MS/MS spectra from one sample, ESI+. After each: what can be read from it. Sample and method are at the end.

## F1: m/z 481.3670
large (over 25%): 463.3530 [C32H47O2+ (H2O lost)] 481.3638 [C32H49O3+ precursor]
small (up to 25%): 95.0840 109.0992 119.0460 121.1003 137.1324 [C10H17+] 147.1163 [C11H15+] 173.0961 [C12H13O+] 205.1930 [C15H25+] 251.1813 255.1717 [C18H23O+] 265.1929 [C20H25+] 267.2115 277.1781 [C17H25O3+] 285.2185 [C20H29O+] 291.2096 [C22H27+] 315.1991 403.3323 [C30H43+ (C2H6O3 lost)] 421.3429 [C30H45O+ (C2H4O2 lost)] 445.3643 464.3521
Best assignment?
Ion formula C32H49O3+; adduct and structure open. (p = 0.97). Elutes at 743 s.

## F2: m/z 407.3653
large (over 25%): 109.0997 [C8H13+] 407.3640 [C30H47+ precursor]
small (up to 25%): 95.0844 [C7H11+] 107.0852 [C8H11+] 135.1159 [C10H15+] 147.1149 149.1327 159.1145 161.1336 163.1474 [C12H19+] 175.1471 [C13H19+] 177.1624 [C13H21+] 187.1472 [C14H19+] 189.1624 [C14H21+] 191.1771 203.1781 [C15H23+] 205.1961 215.1816 217.1949 [C16H25+] 229.1936 [C17H25+] 231.2075 245.2240 [C18H29+]
Identity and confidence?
Ion formula C30H47+; adduct and structure open. (p = 0.96). Elutes at 753 s.
Chance of each structure for C30H50O2 [M+H-2H2O]+: Betulin, C=C(C)C1CCC2(CO)CCC3(C)C(CCC4C5(C)CCC(O)C(C)(C)C5CCC43C)C12 (0.13); none of these (0.87)

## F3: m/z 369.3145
large (over 25%): 351.3024 [C26H39+ (H2O lost)] 369.3134 [C26H41O+ precursor]
small (up to 25%): 95.0843 [C7H11+] 109.1011 [C8H13+] 121.1011 133.1014 147.1164 [C11H15+] 149.1327 161.1315 163.1477 [C12H19+] 165.1268 [C11H17O+] 175.1476 [C13H19+] 177.1621 [C13H21+] 187.1471 [C14H19+] 189.1611 201.1593 203.1798 205.1569 [C14H21O+] 215.1820 229.1960 241.1959 352.3052
Identity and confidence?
Ion formula C26H41O+; adduct and structure open. (p = 1.00). Elutes at 753 s.

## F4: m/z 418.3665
large (over 25%): 383.3282 [C27H43O+ (H2O + NH3 lost)] 401.3397 [C27H45O2+ (NH3 lost)]
small (up to 25%): 95.0845 [C7H11+] 109.0997 111.0800 133.0994 135.1181 147.1174 149.1327 161.1320 163.1451 177.1298 177.1616 189.1591 191.1813 203.1790 [C15H23+] 205.1961 207.1712 217.1946 [C16H25+] 384.3274 402.3414 403.3473
Identity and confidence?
Likely formula C27H44O2 ([M+NH4]+, ion C27H48NO2+). (p = 0.91). Elutes at 758 s.
Chance of each structure for C27H44O2 [M+NH4]+: 7-Oxocholesterol, CC(C)CCCC(C)C1CCC2C3C(=O)C=C4CC(O)CCC4(C)C3CCC12C (0.14); CC(C)CCCC(C)C1CCC2C3CC(O)C4=CC(=O)CCC4(C)C3CCC12C (0.05); Colestolone, CC(C)CCCC(C)C1CC(=O)C2=C3CCC4CC(O)CCC4(C)C3CCC21C (0.03); none of these (0.78)

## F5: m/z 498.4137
large (over 25%): 463.3766 [C29H51O4+ (H2O + NH3 lost)]
small (up to 25%): 137.0583 167.0681 177.0885 179.0700 403.3500 427.3654 437.3428 438.3401 439.3455 445.3621 446.3726 458.3974 463.4469 464.3770
Which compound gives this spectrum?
Likely formula C29H52O5 ([M+NH4]+, ion C29H56NO5+). (p = 0.91). Elutes at 759 s.
Chance of each structure for C29H52O5 [M+NH4]+: CCCCCCCCCCCCC(O)CC1OC2OC3(C)CCC4C(C)CCC(C1C)C24OO3 (0.10); none of these (0.90)

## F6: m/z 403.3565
large (over 25%): 205.1942 [C15H25+] 385.3437 [C27H45O+ (H2O lost)] 403.3544 [C27H47O2+ precursor]
small (up to 25%): 95.0854 [C7H11+] 109.1006 [C8H13+] 111.0803 [C7H11O+] 123.1162 [C9H15+] 149.1309 [C11H17+] 163.1468 [C12H19+] 177.1646 179.1415 [C12H19O+] 181.1573 [C12H21O+] 185.1517 [C11H21O2+] 191.1775 [C14H23+] 193.1564 206.1936 211.1671 [C13H23O2+] 219.2095 [C16H27+] 221.1922 296.1702 314.1834 386.3485
Which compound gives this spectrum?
Ion formula C27H47O2+; adduct and structure open. (p = 1.00). Elutes at 760 s.

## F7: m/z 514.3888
large (over 25%): 419.3283 [C30H43O+ (C2H9NO3 lost)] 437.3399 [C30H45O2+ (C2H7NO2 lost)] 497.3618 [C32H49O4+ (NH3 lost)]
small (up to 25%): 147.1130 155.0693 171.1165 197.1311 199.1476 [C15H19+] 201.1628 [C15H21+] 205.1608 213.1629 231.1765 255.2096 [C19H27+] 420.3301 438.3415 439.3220 461.3603 [C29H49O4+ (C3H3N lost)] 479.3499 [C32H47O3+ (H2O + NH3 lost)] 480.3645 496.3288 498.3542 [C31H48NO4+ (CH4 lost)] 514.3947
Annotation?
Tentative composition C32H52NO4+. (p = 0.75). Elutes at 761 s.

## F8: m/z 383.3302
large (over 25%): 161.1312 175.1469 [C13H19+] 191.1787 [C14H23+] 383.3291 [C27H43O+ precursor]
small (up to 25%): 95.0853 [C7H11+] 109.1001 [C8H13+] 119.0847 [C9H11+] 121.1000 133.1001 135.1164 [C10H15+] 147.1159 [C11H15+] 149.1318 [C11H17+] 159.1166 [C12H15+] 163.1472 [C12H19+] 177.1628 [C13H21+] 187.1491 189.1627 [C14H21+] 203.1785 [C15H23+] 207.1721 215.1777 [C16H23+] 217.1928 365.3182 [C27H41+ (H2O lost)]
Annotation?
Ion formula C27H43O+; adduct and structure open. (p = 0.99). Elutes at 763 s.

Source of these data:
Sample origin: Euphorbia amygdaloides
Acquired on: Maxis II q-TOF
Preparation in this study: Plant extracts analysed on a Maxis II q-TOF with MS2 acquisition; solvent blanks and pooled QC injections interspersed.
Project: Various plant parts
Tags: Euphorbia, LC-MS
